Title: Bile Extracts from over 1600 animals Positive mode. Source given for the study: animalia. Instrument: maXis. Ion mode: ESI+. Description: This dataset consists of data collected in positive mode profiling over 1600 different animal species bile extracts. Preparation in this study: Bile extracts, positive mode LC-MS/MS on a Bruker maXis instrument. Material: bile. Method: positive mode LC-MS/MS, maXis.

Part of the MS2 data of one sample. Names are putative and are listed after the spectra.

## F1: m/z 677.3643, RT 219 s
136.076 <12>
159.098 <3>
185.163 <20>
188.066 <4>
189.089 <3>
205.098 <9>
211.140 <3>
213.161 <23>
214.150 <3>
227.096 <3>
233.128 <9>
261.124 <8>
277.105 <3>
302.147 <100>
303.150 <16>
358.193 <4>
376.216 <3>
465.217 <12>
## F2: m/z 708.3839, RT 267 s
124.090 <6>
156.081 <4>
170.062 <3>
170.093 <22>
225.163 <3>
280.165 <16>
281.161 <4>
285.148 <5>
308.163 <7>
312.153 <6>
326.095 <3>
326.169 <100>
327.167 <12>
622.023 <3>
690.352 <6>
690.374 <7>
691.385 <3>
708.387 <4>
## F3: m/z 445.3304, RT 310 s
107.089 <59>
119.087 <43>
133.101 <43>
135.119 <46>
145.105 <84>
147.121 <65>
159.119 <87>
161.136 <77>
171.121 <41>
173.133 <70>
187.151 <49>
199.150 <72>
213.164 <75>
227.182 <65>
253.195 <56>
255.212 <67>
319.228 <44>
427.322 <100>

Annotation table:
F1 (677.3643): Ion C36H49N6O7+, likely [M+H]+ of C36H48N6O7; structure open. Confidence 0.93.
Ranked candidates for C36H48N6O7 [M+H]+: CCC(C)C(N)C(=O)NC(C(=O)NC(Cc1ccc(O)cc1)C(=O)N1CCCC1C(=O)NC(Cc1c[nH]c2ccccc12)C(=O)O)C(C)C 0.20 | CCC(C)C(NC(=O)C(N)C(C)C)C(=O)NC(Cc1ccc(O)cc1)C(=O)N1CCCC1C(=O)NC(Cc1c[nH]c2ccccc12)C(=O)O (in silico) 0.13 | not listed 0.67
Peak formulas, by exact mass: 136.076: C8H10NO+ | 188.066: C6H10N3O4+ | 205.098: C11H13N2O2+ | 213.161: C11H21N2O2+ | 261.124: C14H17N2O3+ | 302.147: C11H20N5O5+ | 465.217: C25H29N4O5+
F2 (708.3839): Ion C39H54N3O9+, likely [M+H]+ of C39H53N3O9; structure open. Class: Steroids and steroid derivatives.
Ranked candidates for C39H53N3O9 [M+H]+: Cn1cnc(CC(NC(=O)CCCCCCC(=O)OC2CCC3(C)C4CCC5(C)C(c6ccc(=O)oc6)CC6OC65C4CCC3(O)C2)C(=O)O)c1 (in silico) 0.07 | Cn1cnc(CC(NC(=O)CCCCCCC(=O)OC2CCC3(C)C(CCC4C3CCC3(C)C(c5ccc(=O)oc5)C(O)C5OC453)C2)C(=O)O)c1 (in silico) 0.04 | not listed 0.89
Peak formulas, by exact mass: 170.093: C7H12N3O2+ | 280.165: C14H22N3O3+ | 327.167: C13H27O9+ | 690.374: C39H52N3O8+ loss of H2O | 708.387: C39H54N3O9+ precursor
F3 (445.3304): Composition C28H45O4+; not identified further. Class: Steroids and steroid derivatives. Confidence 1.00.
Peak formulas, by exact mass: 119.087: C9H11+ | 133.101: C10H13+ | 135.119: C10H15+ | 173.133: C13H17+ | 199.150: C15H19+ | 213.164: C16H21+ | 227.182: C17H23+ | 253.195: C19H25+ loss of C9H20O4 | 255.212: C19H27+ loss of C9H18O4 | 319.228: C20H31O3+ loss of C8H14O | 427.322: C28H43O3+ loss of H2O
